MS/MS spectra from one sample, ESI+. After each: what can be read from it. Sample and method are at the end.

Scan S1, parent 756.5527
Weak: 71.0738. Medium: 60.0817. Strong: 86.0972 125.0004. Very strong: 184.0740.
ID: Level 3: PC 34:3 | C42H78NO8P | [M+H]+. Only the total of carbons and double bonds is known. Retention time: 3.8 min.
Peaks: 60.0817: C3H10N+; 86.0972: C5H12N+; 125.0004: C2H6O4P+; 184.0740: C5H15NO4P+

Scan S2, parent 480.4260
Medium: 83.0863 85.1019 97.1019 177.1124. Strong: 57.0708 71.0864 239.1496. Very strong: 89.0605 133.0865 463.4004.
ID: Likely formula C26H54O6 ([M+NH4]+, ion C26H58NO6+). Class: Organooxygen compounds. (p = 0.98). Retention time: 3.4 min.
Candidates for C26H54O6 [M+NH4]+, with the chance of each: 0.48 2-[2-[2-[2-(2-hexadecoxyethoxy)ethoxy]ethoxy]ethoxy]ethanol, CCCCCCCCCCCCCCCCOCCOCCOCCOCCOCCO; 0.52 none of these
Peaks: 57.0708: C4H9+; 71.0864: C5H11+; 83.0863: C6H11+; 85.1019: C6H13+; 97.1019: C7H13+; 239.1496: C10H23O6+; 463.4004: C26H55O6+ loss of NH3

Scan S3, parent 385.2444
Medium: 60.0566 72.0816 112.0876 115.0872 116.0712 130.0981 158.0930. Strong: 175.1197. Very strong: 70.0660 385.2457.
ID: Likely formula C18H32N4O5 ([M+H]+, ion C18H33N4O5+). Class: Carboxylic acids and derivatives. (p = 0.93). Retention time: 2.5 min.
Peaks: 70.0660: C4H8N+; 72.0816: C4H10N+; 112.0876: C5H10N3+; 115.0872: C5H11N2O+; 116.0712: C5H10NO2+; 130.0981: C5H12N3O+; 158.0930: C6H12N3O2+; 175.1197: C6H15N4O2+; 385.2457: C18H33N4O5+ (precursor)

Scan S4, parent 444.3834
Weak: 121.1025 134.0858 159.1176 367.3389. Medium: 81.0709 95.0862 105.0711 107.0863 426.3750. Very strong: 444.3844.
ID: Best ion formula, uncertain: C29H50NO2+. Class: Steroids and steroid derivatives. (p = 0.84). Retention time: 3.9 min.
Candidates for C29H49NO2 [M+H]+, with the chance of each: 0.06 CC(C)CCCC(C)C1CCC2C3CC=C4CC(NCC(=O)O)CCC4(C)C3CCC12C; 0.04 CC(=O)NC1CCC2(C)C(C1)C(=O)CC1C2CCC2(C)C(C(C)CCCC(C)C)CCC12 (in silico); 0.90 none of these
Peaks: 81.0709: C6H9+; 95.0862: C7H11+; 105.0711: C8H9+; 107.0863: C8H11+; 121.1025: C9H13+; 159.1176: C12H15+; 367.3389: C27H43+ loss of C2H7NO2; 426.3750: C29H48NO+ loss of H2O; 444.3844: C29H50NO2+ (precursor)

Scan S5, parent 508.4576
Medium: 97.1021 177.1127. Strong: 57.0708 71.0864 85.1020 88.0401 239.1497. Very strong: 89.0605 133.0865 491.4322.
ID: The ion is C28H62NO6+. Class: Organooxygen compounds. (p = 0.99). Retention time: 3.6 min.
Peaks: 57.0708: C4H9+; 71.0864: C5H11+; 85.1020: C6H13+; 97.1021: C7H13+; 239.1497: C10H23O6+; 491.4322: C28H59O6+ loss of NH3

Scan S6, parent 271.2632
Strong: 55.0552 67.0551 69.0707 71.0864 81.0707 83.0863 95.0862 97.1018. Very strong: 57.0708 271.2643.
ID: Likely formula C17H34O2 ([M+H]+, ion C17H35O2+). Class: Fatty Acyls. (p = 0.97). Retention time: 0.1 min.
Peaks: 55.0552: C4H7+; 57.0708: C4H9+; 67.0551: C5H7+; 69.0707: C5H9+; 71.0864: C5H11+; 81.0707: C6H9+; 83.0863: C6H11+; 95.0862: C7H11+; 97.1018: C7H13+; 271.2643: C17H35O2+ (precursor)

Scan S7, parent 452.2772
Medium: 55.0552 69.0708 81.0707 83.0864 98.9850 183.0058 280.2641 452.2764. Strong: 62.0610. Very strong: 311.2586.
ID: The ion is C21H43NO7P+. Class: Glycerophospholipids. (p = 1.00). Retention time: 2.8 min.
Peaks: 55.0552: C4H7+; 62.0610: C2H8NO+; 69.0708: C5H9+; 81.0707: C6H9+; 83.0864: C6H11+; 98.9850: H4O4P+; 183.0058: C4H8O6P+; 280.2641: C18H34NO+; 311.2586: C19H35O3+; 452.2764: C21H43NO7P+ (precursor)

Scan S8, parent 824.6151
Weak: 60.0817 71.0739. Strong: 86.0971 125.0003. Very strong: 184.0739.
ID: Likely formula C47H86NO8P ([M+H]+, ion C47H87NO8P+). Class: Glycerophospholipids. (p = 0.99). Retention time: 4.3 min.
Peaks: 60.0817: C3H10N+; 86.0971: C5H12N+; 125.0003: C2H6O4P+; 184.0739: C5H15NO4P+

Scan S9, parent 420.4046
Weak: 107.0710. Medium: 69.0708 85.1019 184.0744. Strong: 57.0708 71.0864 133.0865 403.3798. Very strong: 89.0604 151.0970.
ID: Likely formula C24H50O4 ([M+NH4]+, ion C24H54NO4+). Class: Organooxygen compounds. (p = 0.98). Retention time: 3.6 min.
Candidates for C24H50O4 [M+NH4]+, with the chance of each: 0.46 2-[2-(2-octadecoxyethoxy)ethoxy]ethanol, CCCCCCCCCCCCCCCCCCOCCOCCOCCO; 0.06 CC(C)CCCCCCCCCCCCCCCOCCOCCOCCO (in silico); 0.48 none of these
Peaks: 57.0708: C4H9+; 69.0708: C5H9+; 71.0864: C5H11+; 85.1019: C6H13+; 107.0710: C4H11O3+; 151.0970: C6H15O4+; 403.3798: C24H51O4+ loss of NH3

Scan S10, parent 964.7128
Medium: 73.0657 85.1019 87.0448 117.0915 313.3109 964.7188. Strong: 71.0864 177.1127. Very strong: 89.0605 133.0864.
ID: Likely formula C48H98O17 ([M+NH4]+, ion C48H102NO17+). (p = 0.97). Retention time: 3.3 min.
Candidates for C48H98O17 [M+NH4]+, with the chance of each: 0.30 CCCCCCCCCCCCCCCCOCCOCCOCCOCCOCCOCCOCCOCCOCCOCCOCCOCCOCCOCCOCCOCCO; 0.70 none of these
Peaks: 71.0864: C5H11+; 73.0657: C4H9O+; 85.1019: C6H13+; 87.0448: C4H7O2+; 89.0605: C4H9O2+; 117.0915: C6H13O2+; 133.0864: C6H13O3+; 177.1127: C8H17O4+; 313.3109: C20H41O2+; 964.7188: C48H102NO17+ (precursor)

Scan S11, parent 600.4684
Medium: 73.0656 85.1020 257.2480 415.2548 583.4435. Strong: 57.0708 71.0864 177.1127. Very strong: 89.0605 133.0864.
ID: [M+NH4]+, C30H62O10, CCCCCCCCCCCCOCCOCCOCCOCCOCCOCCOCCOCCOCCO, Polidocanol [level 2] The spectrum does not place double bonds or branches. Retention time: 3.1 min.
Peaks: 57.0708: C4H9+; 71.0864: C5H11+; 73.0656: C4H9O+; 85.1020: C6H13+; 89.0605: C4H9O2+; 133.0864: C6H13O3+; 177.1127: C8H17O4+; 257.2480: C16H33O2+; 415.2548: C18H39O10+; 583.4435: C30H63O10+ loss of NH3

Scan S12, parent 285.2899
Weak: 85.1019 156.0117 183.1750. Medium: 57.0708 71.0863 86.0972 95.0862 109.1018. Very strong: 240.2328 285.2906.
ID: Formula C17H36N2O, ion [M+H]+. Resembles N-[3-(Dimethylamino)propyl]dodecanamide (CCCCCCCCCCCC(=O)NCCCN(C)C) but not peak for peak; possibly an isomer. Branching and double-bond position are not determined by this spectrum. Retention time: 2.7 min.
Peaks: 57.0708: C4H9+; 71.0863: C5H11+; 85.1019: C6H13+; 86.0972: C5H12N+; 95.0862: C7H11+; 109.1018: C8H13+; 183.1750: C12H23O+; 240.2328: C15H30NO+ loss of C2H7N; 285.2906: C17H37N2O+ (precursor)

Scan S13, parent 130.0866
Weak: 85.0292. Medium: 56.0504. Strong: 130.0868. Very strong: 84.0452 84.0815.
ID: The ion is C6H12NO2+. Class: Carboxylic acids and derivatives. (p = 1.00). Retention time: 0.2 min.
Peaks: 56.0504: C3H6N+ loss of C3H6O2; 84.0452: C4H6NO+ loss of C2H6O; 84.0815: C5H10N+ loss of CH2O2; 130.0868: C6H12NO2+ (precursor)

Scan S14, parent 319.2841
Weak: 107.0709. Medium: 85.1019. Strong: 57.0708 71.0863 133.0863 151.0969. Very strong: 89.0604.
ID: [M+H]+ of Triethylene Glycol Monododecyl Ether (C18H38O4); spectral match. O(CCOCCO)CCOCCCCCCCCCCCC The spectrum does not place double bonds or branches. Retention time: 3.1 min.
Peaks: 57.0708: C4H9+; 71.0863: C5H11+; 85.1019: C6H13+; 107.0709: C4H11O3+; 151.0969: C6H15O4+

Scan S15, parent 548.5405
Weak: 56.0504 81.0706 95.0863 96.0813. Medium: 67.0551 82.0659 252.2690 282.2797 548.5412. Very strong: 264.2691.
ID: The ion is C36H70NO2+. (p = 1.00). Retention time: 4.4 min.
Peaks: 67.0551: C5H7+; 81.0706: C6H9+; 82.0659: C5H8N+; 95.0863: C7H11+; 96.0813: C6H10N+; 252.2690: C17H34N+; 264.2691: C18H34N+; 282.2797: C18H36NO+; 548.5412: C36H70NO2+ (precursor)

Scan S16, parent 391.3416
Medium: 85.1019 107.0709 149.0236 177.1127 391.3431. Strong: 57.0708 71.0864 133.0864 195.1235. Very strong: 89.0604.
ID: The ion is C22H47O5+. Class: Organooxygen compounds. (p = 1.00). Retention time: 3.3 min.
Peaks: 57.0708: C4H9+; 71.0864: C5H11+; 85.1019: C6H13+; 107.0709: C4H11O3+; 195.1235: C8H19O5+; 391.3431: C22H47O5+ (precursor)

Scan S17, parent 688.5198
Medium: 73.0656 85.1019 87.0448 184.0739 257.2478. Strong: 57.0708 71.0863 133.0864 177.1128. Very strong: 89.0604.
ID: The ion is C34H74NO12+. Class: Organooxygen compounds. (p = 0.99). Retention time: 3.1 min.
Peaks: 57.0708: C4H9+; 71.0863: C5H11+; 73.0656: C4H9O+; 85.1019: C6H13+; 87.0448: C4H7O2+; 89.0604: C4H9O2+; 133.0864: C6H13O3+; 177.1128: C8H17O4+; 184.0739: C9H12O4+•

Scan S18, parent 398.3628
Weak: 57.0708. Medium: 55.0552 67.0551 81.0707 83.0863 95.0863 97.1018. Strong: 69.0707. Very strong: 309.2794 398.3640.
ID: The ion is C24H48NO3+. Class: Fatty Acyls. (p = 1.00). Retention time: 3.0 min.
Candidates for C24H48NO3 [M]+, with the chance of each: 0.46 CCCCCCCCC=CCCCCCCCC(=O)OCC[N+](C)(C)CCO; 0.54 none of these
Peaks: 55.0552: C4H7+; 57.0708: C4H9+; 67.0551: C5H7+; 69.0707: C5H9+; 81.0707: C6H9+; 83.0863: C6H11+; 95.0863: C7H11+; 97.1018: C7H13+; 309.2794: C20H37O2+ loss of C4H11NO; 398.3640: C24H48NO3+ (precursor)

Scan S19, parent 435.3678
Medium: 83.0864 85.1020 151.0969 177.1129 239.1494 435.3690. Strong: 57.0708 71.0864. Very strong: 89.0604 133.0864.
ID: The ion is C24H51O6+. Class: Organooxygen compounds. (p = 1.00). Retention time: 3.3 min.
Peaks: 57.0708: C4H9+; 71.0864: C5H11+; 83.0864: C6H11+; 85.1020: C6H13+; 151.0969: C6H15O4+; 239.1494: C10H23O6+; 435.3690: C24H51O6+ (precursor)

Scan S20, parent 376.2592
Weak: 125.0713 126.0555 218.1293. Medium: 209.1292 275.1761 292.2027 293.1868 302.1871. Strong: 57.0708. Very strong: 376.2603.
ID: The ion is C21H34N3O3+. Class: Benzene and substituted derivatives. (p = 0.97). Retention time: 2.8 min.
Peaks: 57.0708: C4H9+; 125.0713: C6H9N2O+; 126.0555: C6H8NO2+; 209.1292: C11H17N2O2+; 218.1293: C12H16N3O+; 275.1761: C16H23N2O2+; 292.2027: C16H26N3O2+ loss of C5H8O; 293.1868: C16H25N2O3+ loss of C5H9N; 302.1871: C17H24N3O2+ loss of C4H10O; 376.2603: C21H34N3O3+ (precursor)

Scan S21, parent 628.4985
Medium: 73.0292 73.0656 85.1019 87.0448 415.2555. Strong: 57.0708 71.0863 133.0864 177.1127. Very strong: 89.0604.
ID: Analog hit: Polidocanol | CCCCCCCCCCCCOCCOCCOCCOCCOCCOCCOCCOCCOCCO | [M+NH4]+ | delta +28.0313 | +C2H4. (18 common, 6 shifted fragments) Formula C32H66O10, [M+NH4]+. Suggests C2H4 more (chain two carbons longer, or two methyls). Treat the relationship as a lead only. Retention time: 3.2 min.
Peaks: 57.0708: C4H9+; 71.0863: C5H11+; 73.0656: C4H9O+; 85.1019: C6H13+; 87.0448: C4H7O2+; 89.0604: C4H9O2+; 133.0864: C6H13O3+; 177.1127: C8H17O4+; 415.2555: C18H39O10+

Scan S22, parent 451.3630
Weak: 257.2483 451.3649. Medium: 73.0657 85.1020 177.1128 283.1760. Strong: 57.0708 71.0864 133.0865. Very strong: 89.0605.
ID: The ion is C24H51O7+. (p = 1.00). Retention time: 3.1 min.
Peaks: 57.0708: C4H9+; 71.0864: C5H11+; 73.0657: C4H9O+; 85.1020: C6H13+; 283.1760: C12H27O7+; 451.3649: C24H51O7+ (precursor)

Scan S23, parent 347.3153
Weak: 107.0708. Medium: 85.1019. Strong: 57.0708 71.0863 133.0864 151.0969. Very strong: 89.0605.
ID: The ion is C20H43O4+. Class: Organooxygen compounds. (p = 1.00). Retention time: 3.3 min.
Peaks: 57.0708: C4H9+; 71.0863: C5H11+; 85.1019: C6H13+; 107.0708: C4H11O3+; 151.0969: C6H15O4+

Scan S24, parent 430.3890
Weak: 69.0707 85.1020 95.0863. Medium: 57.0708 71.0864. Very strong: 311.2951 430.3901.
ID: The ion is C25H52NO4+. (p = 0.93). Retention time: 3.0 min.
Peaks: 57.0708: C4H9+; 71.0864: C5H11+; 311.2951: C20H39O2+; 430.3901: C25H52NO4+ (precursor)

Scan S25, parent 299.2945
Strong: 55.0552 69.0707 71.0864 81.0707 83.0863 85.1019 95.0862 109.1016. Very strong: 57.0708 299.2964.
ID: Likely formula C19H38O2 ([M+H]+, ion C19H39O2+). Class: Fatty Acyls. (p = 0.94). Retention time: 0.1 min.
Peaks: 55.0552: C4H7+; 57.0708: C4H9+; 69.0707: C5H9+; 71.0864: C5H11+; 81.0707: C6H9+; 83.0863: C6H11+; 85.1019: C6H13+; 95.0862: C7H11+; 109.1016: C8H13+; 299.2964: C19H39O2+ (precursor)

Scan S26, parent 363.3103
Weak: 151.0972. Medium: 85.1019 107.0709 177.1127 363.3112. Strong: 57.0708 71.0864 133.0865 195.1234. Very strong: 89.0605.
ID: Level 2: 3,6,9,12-Tetraoxatetracosan-1-ol | C20H42O5 | [M+H]+ | CCCCCCCCCCCCOCCOCCOCCOCCO Branching and double-bond position are not determined by this spectrum. Retention time: 3.1 min.
Peaks: 57.0708: C4H9+; 71.0864: C5H11+; 85.1019: C6H13+; 107.0709: C4H11O3+; 151.0972: C6H15O4+; 195.1234: C8H19O5+; 363.3112: C20H43O5+ (precursor)

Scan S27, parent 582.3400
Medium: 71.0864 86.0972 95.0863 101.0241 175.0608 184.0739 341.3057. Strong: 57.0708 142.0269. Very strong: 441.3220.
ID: The ion is C27H53NO10P+. Class: Glycerophospholipids. (p = 0.99). Retention time: 3.0 min.
Peaks: 57.0708: C4H9+; 71.0864: C5H11+; 86.0972: C5H12N+; 95.0863: C7H11+; 101.0241: C4H5O3+; 142.0269: C2H9NO4P+; 175.0608: C7H11O5+; 184.0739: C5H15NO4P+; 341.3057: C21H41O3+; 441.3220: C25H45O6+

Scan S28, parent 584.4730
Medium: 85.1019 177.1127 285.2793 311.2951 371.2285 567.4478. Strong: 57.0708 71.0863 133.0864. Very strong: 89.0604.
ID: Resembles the [M+NH4]+ spectrum of Polidocanol (CCCCCCCCCCCCOCCOCCOCCOCCOCCOCCOCCOCCOCCO, m/z 600.4681); the precursor differs by -O. 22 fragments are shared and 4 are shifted. Likely C30H62O9, observed as [M+NH4]+. Likely change: one oxygen fewer (a deoxy form). The scaffold is a hypothesis. Retention time: 3.2 min.
Peaks: 57.0708: C4H9+; 71.0863: C5H11+; 85.1019: C6H13+; 89.0604: C4H9O2+; 133.0864: C6H13O3+; 177.1127: C8H17O4+; 285.2793: C18H37O2+; 567.4478: C30H63O9+ loss of NH3

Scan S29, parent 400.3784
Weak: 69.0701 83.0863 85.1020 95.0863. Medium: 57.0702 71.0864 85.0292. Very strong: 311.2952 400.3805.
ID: Likely formula C24H50NO3 ([M]+, ion C24H50NO3+). (p = 0.81). Retention time: 3.1 min.
Candidates for C24H50NO3 [M]+, with the chance of each: 0.49 2-hydroxyethyl-dimethyl-(2-octadecanoyloxyethyl)azanium, CCCCCCCCCCCCCCCCCC(=O)OCC[N+](C)(C)CCO; 0.51 none of these
Peaks: 57.0702: C4H9+; 71.0864: C5H11+; 85.0292: C4H5O2+; 95.0863: C7H11+; 311.2952: C20H39O2+ loss of C4H11NO; 400.3805: C24H50NO3+ (precursor)

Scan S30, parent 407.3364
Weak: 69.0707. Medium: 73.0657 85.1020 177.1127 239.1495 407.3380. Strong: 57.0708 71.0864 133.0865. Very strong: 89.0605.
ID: [M+H]+, C22H46O6, CCCCCCCCCCCCOCCOCCOCCOCCOCCO, Laureth-5 [level 2] Branching and double-bond position are not determined by this spectrum. Compound class: Organooxygen compounds. Retention time: 3.1 min.
Peaks: 57.0708: C4H9+; 69.0707: C5H9+; 71.0864: C5H11+; 73.0657: C4H9O+; 85.1020: C6H13+; 239.1495: C10H23O6+; 407.3380: C22H47O6+ (precursor)

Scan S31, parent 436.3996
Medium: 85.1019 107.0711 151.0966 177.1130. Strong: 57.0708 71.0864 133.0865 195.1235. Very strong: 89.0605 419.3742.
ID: Likely formula C24H50O5 ([M+NH4]+, ion C24H54NO5+). (p = 0.99). Retention time: 3.4 min.
Candidates for C24H50O5 [M+NH4]+, with the chance of each: 0.43 2-[2-[2-(2-hexadecoxyethoxy)ethoxy]ethoxy]ethanol, CCCCCCCCCCCCCCCCOCCOCCOCCOCCO; 0.57 none of these
Peaks: 57.0708: C4H9+; 71.0864: C5H11+; 85.1019: C6H13+; 107.0711: C4H11O3+; 151.0966: C6H15O4+; 195.1235: C8H19O5+; 419.3742: C24H51O5+ loss of NH3

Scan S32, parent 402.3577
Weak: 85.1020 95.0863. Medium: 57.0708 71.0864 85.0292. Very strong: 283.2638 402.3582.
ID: The ion is C23H48NO4+. (p = 0.99). Retention time: 2.9 min.
Peaks: 57.0708: C4H9+; 71.0864: C5H11+; 85.0292: C4H5O2+; 283.2638: C18H35O2+; 402.3582: C23H48NO4+ (precursor)

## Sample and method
Species: Mus musculus
MS platform: Q Exactive Plus
Preparation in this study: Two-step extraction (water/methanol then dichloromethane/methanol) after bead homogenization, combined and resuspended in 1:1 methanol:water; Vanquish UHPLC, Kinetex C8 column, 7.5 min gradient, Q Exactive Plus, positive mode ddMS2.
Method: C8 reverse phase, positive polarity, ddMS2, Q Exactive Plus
Health: influenza
Treatment: influenza A virus infection
Extract: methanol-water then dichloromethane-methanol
Material: lung tissue
Latitude and longitude as deposited: 35.19 N, 97.44 W
Dataset: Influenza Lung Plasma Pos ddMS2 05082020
